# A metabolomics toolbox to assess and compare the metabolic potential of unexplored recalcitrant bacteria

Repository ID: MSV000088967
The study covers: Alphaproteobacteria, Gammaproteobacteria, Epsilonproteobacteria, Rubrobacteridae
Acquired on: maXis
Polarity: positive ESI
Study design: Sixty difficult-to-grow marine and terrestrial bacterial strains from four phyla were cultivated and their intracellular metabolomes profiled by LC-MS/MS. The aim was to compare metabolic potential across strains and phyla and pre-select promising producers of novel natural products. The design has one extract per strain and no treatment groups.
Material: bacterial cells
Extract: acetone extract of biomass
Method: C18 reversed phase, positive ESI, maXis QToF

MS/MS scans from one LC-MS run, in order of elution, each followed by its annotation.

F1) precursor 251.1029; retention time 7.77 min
88.0394; 31 C3H6NO2+ | 94.0655; 42 C6H8N+ from *c1ccccc1N | 118.0657; 13 | 120.0449; 22 C7H6NO+ from *C(=O)c1ccccc1N | 130.0499; 20 C5H8NO3+ from *CC(NC(C)=O)C(=O)O
132.0447; 16 C8H6NO+ | 146.0605; 100 C9H8NO+ | 158.0450; 16 C6H8NO4+ from *C(=O)CC(NC(C)=O)C(=O)O | 174.0554; 45 C10H8NO2+ loss of C2H7NO2 | 192.0663; 31 C10H10NO3+ from *C(CC(=O)c1ccccc1N)C(=O)O
Result: Level 2: C12H14N2O4 | [M+H]+ | CC(=O)NC(CC(=O)c1ccccc1N)C(=O)O

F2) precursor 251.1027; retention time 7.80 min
88.0391; 29 C3H6NO2+ | 91.0541; 11 C7H7+ | 94.0651; 42 C6H8N+ from *c1ccccc1N | 118.0644; 11 | 120.0443; 19 C7H6NO+ from *C(=O)c1ccccc1N
130.0492; 16 C5H8NO3+ from *CC(NC(C)=O)C(=O)O | 146.0601; 100 C9H8NO+ | 147.0640; 13 | 174.0554; 34 C10H8NO2+ loss of C2H7NO2 | 192.0659; 28 C10H10NO3+ from *C(CC(=O)c1ccccc1N)C(=O)O
Result: C12H14N2O4, [M+H]+, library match (level 2). SMILES CC(=O)NC(CC(=O)c1ccccc1N)C(=O)O

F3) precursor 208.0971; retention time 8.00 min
77.0386; 6 C6H5+ phenyl | 91.0544; 3 C7H7+ benzyl/tropylium | 93.0700; 2 C7H9+ from *Cc1ccccc1 | 103.0544; 24 C8H7+ | 105.0451; 3
120.0810; 100 C8H10N+ phenylalanine immonium | 121.0846; 9 | 149.0601; 2 C9H9O2+ from *C(Cc1ccccc1)C(=O)O | 162.0922; 4 C10H12NO+ loss of CH2O2 | 166.0863; 17 C9H12NO2+ loss of C2H2O
Result: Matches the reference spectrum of N-acetylphenylalanine. Formula C11H13NO3, ion [M+H]+, structure CC(=O)NC(Cc1ccccc1)C(=O)O.

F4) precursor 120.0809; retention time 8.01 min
65.0384; 6 C5H5+ loss of C3H5N | 77.0384; 30 C6H5+ loss of C2H5N | 78.9844; 17 | 91.0541; 14 C7H7+ loss of CH3N | 93.0700; 10 C7H9+ loss of HCN
103.0544; 48 C8H7+ loss of NH3 | 104.0579; 4 | 105.0444; 9 | 120.0807; 100 precursor
Result: Ion formula C8H10N+; adduct and structure open. Estimated probability 1.00.

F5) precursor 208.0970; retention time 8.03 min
77.0385; 5 | 91.0542; 3 C7H7+ benzyl/tropylium | 93.0700; 2 C7H9+ from *Cc1ccccc1 | 103.0544; 21 C8H7+ | 105.0449; 2
120.0811; 100 C8H10N+ phenylalanine immonium | 121.0842; 9 | 162.0918; 4 C10H12NO+ loss of CH2O2 | 166.0868; 16 C9H12NO2+ loss of C2H2O
Result: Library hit: N-acetylphenylalanine; C11H13NO3; [M+H]+; CC(=O)NC(Cc1ccccc1)C(=O)O.

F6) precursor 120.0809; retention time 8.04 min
65.0384; 5 C5H5+ loss of C3H5N | 77.0385; 25 C6H5+ loss of C2H5N | 78.9845; 4 | 91.0544; 15 C7H7+ loss of CH3N | 93.0700; 9 C7H9+ loss of HCN
103.0543; 47 C8H7+ loss of NH3 | 104.0572; 4 | 105.0447; 6 | 118.0649; 2 | 120.0809; 100 precursor
Result: Ion formula C8H10N+; adduct and structure open. Estimated probability 1.00.

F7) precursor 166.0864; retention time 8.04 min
65.0382; 7 C5H5+ | 77.0385; 24 | 79.0540; 4 C6H7+ loss of C3H5NO2 | 91.0544; 18 C7H7+ loss of C2H5NO2 | 103.0542; 25 C8H7+ loss of CH5NO2
119.0491; 15 C8H7O+ loss of CH5NO | 120.0808; 100 C8H10N+ loss of CH2O2 | 121.0840; 10 | 147.0444; 32 | 148.0477; 5
Result: Level 3: related to the [M+H]+ ion of 3-Hydroxyphenylalanine, NC(Cc1cccc(O)c1)C(=O)O, with -O (-15.9949 Da). So [M+H]+ of C9H11NO2. The link is tentative. Co-elutes with F3, which gives this ion as a fragment: possibly formed in the source.

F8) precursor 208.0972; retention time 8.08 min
77.0385; 6 C6H5+ phenyl | 91.0544; 3 C7H7+ benzyl/tropylium | 93.0700; 3 C7H9+ from *Cc1ccccc1 | 103.0544; 25 C8H7+ | 105.0449; 2
120.0810; 100 C8H10N+ phenylalanine immonium | 121.0843; 8 | 162.0917; 4 C10H12NO+ loss of CH2O2 | 166.0867; 14 C9H12NO2+ loss of C2H2O
Result: Putatively N-acetylphenylalanine (C11H13NO3, [M+H]+): CC(=O)NC(Cc1ccccc1)C(=O)O
